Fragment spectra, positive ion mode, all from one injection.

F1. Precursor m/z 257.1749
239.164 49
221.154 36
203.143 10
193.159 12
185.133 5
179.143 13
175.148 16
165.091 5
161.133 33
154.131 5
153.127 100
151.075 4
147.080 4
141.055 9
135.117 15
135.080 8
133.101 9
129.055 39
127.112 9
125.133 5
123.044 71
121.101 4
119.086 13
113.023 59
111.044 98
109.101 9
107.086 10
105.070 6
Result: Fragments: 153.127 C10H17O+, 111.044 C6H7O2+. C14H25O4+; most likely C14H24O4 as [M+H]+. No structure assigned. Estimated probability 0.90. Observed at 299 s.

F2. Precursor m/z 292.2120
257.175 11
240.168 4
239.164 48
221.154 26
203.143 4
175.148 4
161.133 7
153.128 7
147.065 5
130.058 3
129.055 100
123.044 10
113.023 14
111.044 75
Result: Main product ions: 129.055 C6H9O3+, 111.044 C6H7O2+. C14H30NO5+; most likely C14H26O5 as [M+NH4]+. No structure assigned. Estimated probability 0.99. Observed at 299 s.

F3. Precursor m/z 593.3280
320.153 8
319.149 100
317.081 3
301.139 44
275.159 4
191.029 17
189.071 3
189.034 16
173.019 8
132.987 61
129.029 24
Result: Not annotated. Observed at 300 s.

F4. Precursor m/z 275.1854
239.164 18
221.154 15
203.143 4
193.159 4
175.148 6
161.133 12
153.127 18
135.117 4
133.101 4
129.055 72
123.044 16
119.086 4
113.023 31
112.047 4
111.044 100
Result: Assigned ions: 129.055 C6H9O3+, 111.044 C6H7O2+. C14H27O5+; most likely C14H26O5 as [M+H]+. No structure assigned. Estimated probability 0.99. Observed at 300 s.

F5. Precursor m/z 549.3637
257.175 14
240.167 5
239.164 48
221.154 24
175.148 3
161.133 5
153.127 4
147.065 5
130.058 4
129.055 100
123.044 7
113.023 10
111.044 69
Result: Assigned ions: 257.175 C14H25O4+, 239.164 C14H23O3+, 221.154 C14H21O2+, 129.055 C6H9O3+, 113.023 C5H5O3+, 111.044 C6H7O2+. Composition C28H53O10+; not identified further. Estimated probability 0.99. Observed at 300 s.

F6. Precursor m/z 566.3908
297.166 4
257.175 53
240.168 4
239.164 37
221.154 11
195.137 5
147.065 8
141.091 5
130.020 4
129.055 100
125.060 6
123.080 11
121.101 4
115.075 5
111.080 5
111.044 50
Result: Composition C28H56NO10+; not identified further. This ion alone may not settle the call. Estimated probability 0.92. Observed at 301 s.

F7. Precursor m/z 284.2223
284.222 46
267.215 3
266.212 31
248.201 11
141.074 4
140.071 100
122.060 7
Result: Main product ions: 266.212 C16H28NO2+, 248.201 C16H26NO+, 140.071 C7H10NO2+. C16H30NO3+; most likely C16H29NO3 as [M+H]+. No structure assigned. Estimated probability 0.91. Observed at 302 s.

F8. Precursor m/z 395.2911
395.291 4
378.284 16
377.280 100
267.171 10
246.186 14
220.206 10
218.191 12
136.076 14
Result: Peaks explained: 377.280 C22H37N2O3+, 267.171 C14H23N2O3+, 246.186 C16H24NO+, 220.206 C15H26N+, 218.191 C15H24N+, 136.076 C8H10NO+. Composition C22H39N2O4+; not identified further. Class: Carboxylic acids and derivatives. Estimated probability 1.00. Observed at 314 s.

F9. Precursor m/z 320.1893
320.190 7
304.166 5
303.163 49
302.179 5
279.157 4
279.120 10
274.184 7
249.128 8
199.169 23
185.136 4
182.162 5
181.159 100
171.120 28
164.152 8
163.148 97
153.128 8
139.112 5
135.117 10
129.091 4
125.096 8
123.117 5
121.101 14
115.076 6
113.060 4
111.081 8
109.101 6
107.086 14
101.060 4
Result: Assigned ions: 303.163 C15H27O4S+, 181.159 C12H21O+, 163.148 C12H19+. Composition C15H30NO4S+; not identified further. Class: Carboxylic acids and derivatives. Estimated probability 0.99. Observed at 316 s.

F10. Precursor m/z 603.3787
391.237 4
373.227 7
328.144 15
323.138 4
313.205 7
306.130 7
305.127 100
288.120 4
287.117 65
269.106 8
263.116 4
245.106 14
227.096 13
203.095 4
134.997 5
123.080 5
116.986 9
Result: Unknown. Observed at 316 s.

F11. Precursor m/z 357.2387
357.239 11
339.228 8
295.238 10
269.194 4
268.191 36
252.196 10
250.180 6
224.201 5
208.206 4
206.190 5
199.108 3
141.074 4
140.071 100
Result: Peaks explained: 339.228 C18H31N2O4+, 295.238 C17H31N2O2+, 268.191 C15H26NO3+, 252.196 C15H26NO2+, 250.180 C15H24NO2+, 140.071 C7H10NO2+. C18H33N2O5+; most likely C18H32N2O5 as [M+H]+. No structure assigned. Class: Carboxylic acids and derivatives. Estimated probability 0.74. Observed at 321 s.

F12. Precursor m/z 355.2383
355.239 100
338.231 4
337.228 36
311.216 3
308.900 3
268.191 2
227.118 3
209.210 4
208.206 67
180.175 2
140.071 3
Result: Main product ions: 337.228 C22H29N2O+, 227.118 C14H15N2O+, 208.206 C14H26N+. Composition C22H31N2O2+; not identified further. Estimated probability 0.95. Observed at 328 s.

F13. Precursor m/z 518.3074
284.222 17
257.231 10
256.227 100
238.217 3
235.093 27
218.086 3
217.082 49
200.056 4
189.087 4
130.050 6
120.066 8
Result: Fragments: 284.222 C16H30NO3+, 256.227 C15H30NO2+, 235.093 C8H15N2O6+, 217.082 C8H13N2O5+, 130.050 C5H8NO3+, 120.066 C4H10NO3+. C24H44N3O9+; most likely C24H43N3O9 as [M+H]+. No structure assigned. Estimated probability 0.98. Observed at 330 s.
Chance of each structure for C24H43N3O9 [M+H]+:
  CCCCCCCC(O)CC(=O)NC(C(=O)NC(CC(=O)O)C(=O)NC(C(=O)O)C(C)O)C(C)CC (in silico), p=0.07
  CCCCCCCC(O)CC(=O)NC(CC(C)C)C(=O)NC(CC(=O)O)C(=O)NC(C(=O)O)C(C)O (in silico), p=0.03
  not listed, p=0.90

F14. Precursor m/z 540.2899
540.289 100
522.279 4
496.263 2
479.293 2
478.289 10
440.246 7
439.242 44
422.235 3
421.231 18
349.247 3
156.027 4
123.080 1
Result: C24H43N3NaO9+; most likely C24H43N3O9 as [M+Na]+. No structure assigned. This ion alone may not settle the call. Estimated probability 0.91. Observed at 330 s.

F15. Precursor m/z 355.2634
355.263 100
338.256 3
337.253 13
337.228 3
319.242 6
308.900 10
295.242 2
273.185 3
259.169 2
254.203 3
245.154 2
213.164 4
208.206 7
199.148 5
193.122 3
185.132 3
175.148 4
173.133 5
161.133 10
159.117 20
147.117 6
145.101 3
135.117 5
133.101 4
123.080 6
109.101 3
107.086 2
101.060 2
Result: Peaks explained: 337.253 C24H33O+, 161.133 C12H17+, 159.117 C12H15+. Composition C24H35O2+; not identified further. Class: Steroids and steroid derivatives. Estimated probability 1.00. Observed at 332 s.

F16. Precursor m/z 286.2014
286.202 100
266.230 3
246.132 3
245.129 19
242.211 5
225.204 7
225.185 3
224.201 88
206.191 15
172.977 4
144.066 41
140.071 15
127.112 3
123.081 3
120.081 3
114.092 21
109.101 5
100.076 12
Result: Main product ions: 224.201 C14H26NO+, 144.066 C6H10NO3+, 114.092 C6H12NO+. Composition C15H28NO4+; not identified further. Estimated probability 1.00. Observed at 332 s.

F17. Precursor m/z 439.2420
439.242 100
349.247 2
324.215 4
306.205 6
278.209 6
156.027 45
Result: Main product ions: 306.205 C16H29NNaO3+, 278.209 C15H29NNaO2+, 156.027 C4H7NNaO4+. C20H36N2NaO7+; most likely C20H36N2O7 as [M+Na]+. No structure assigned. Class: Carboxylic acids and derivatives. Estimated probability 1.00. Observed at 333 s.
Chance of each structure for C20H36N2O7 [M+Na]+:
  CCCCCCCC(O)CC(=O)NC(CC(C)C)C(=O)NC(CC(=O)O)C(=O)O (in silico), p=0.06
  CCCCCCCC(O)CC(=O)NC(C(=O)NC(CC(=O)O)C(=O)O)C(C)CC (in silico), p=0.05
  not listed, p=0.89

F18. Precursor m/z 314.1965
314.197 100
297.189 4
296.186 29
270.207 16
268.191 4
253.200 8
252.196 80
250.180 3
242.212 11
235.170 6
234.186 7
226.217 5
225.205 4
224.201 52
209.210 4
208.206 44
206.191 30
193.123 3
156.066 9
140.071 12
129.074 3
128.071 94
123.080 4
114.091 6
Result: Assigned ions: 296.186 C16H26NO4+, 252.196 C15H26NO2+, 224.201 C14H26NO+, 208.206 C14H26N+, 206.191 C14H24N+, 128.071 C6H10NO2+. Composition C16H28NO5+; not identified further. Estimated probability 0.99. Observed at 343 s.

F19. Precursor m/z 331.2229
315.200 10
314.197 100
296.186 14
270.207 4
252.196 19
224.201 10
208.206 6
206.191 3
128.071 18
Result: Assigned ions: 314.197 C16H28NO5+, 252.196 C15H26NO2+, 128.071 C6H10NO2+. C16H31N2O5+; most likely C16H27NO5 as [M+NH4]+. No structure assigned. Estimated probability 0.96. Observed at 344 s.

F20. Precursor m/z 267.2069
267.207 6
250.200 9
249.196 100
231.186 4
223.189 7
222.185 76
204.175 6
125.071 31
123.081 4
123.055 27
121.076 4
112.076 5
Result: Fragments: 249.196 C15H25N2O+, 222.185 C14H24NO+, 204.175 C14H22N+, 125.071 C6H9N2O+, 123.055 C6H7N2O+, 112.076 C6H10NO+. C15H27N2O2+; most likely C15H26N2O2 as [M+H]+. No structure assigned. Estimated probability 0.82. Observed at 347 s.

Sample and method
Organism or sample type: Pseudomonas sp. GV091
MS platform: Q Exactive
Strain: Pseudomonas sp. GV091
Material: culture supernatant
Extract: methanol-water (1:1)
Medium: R2A
Method: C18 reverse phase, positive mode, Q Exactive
Project: Populus trees 153 microbial isolates
Keywords: Populus tree, Plant-microbiome
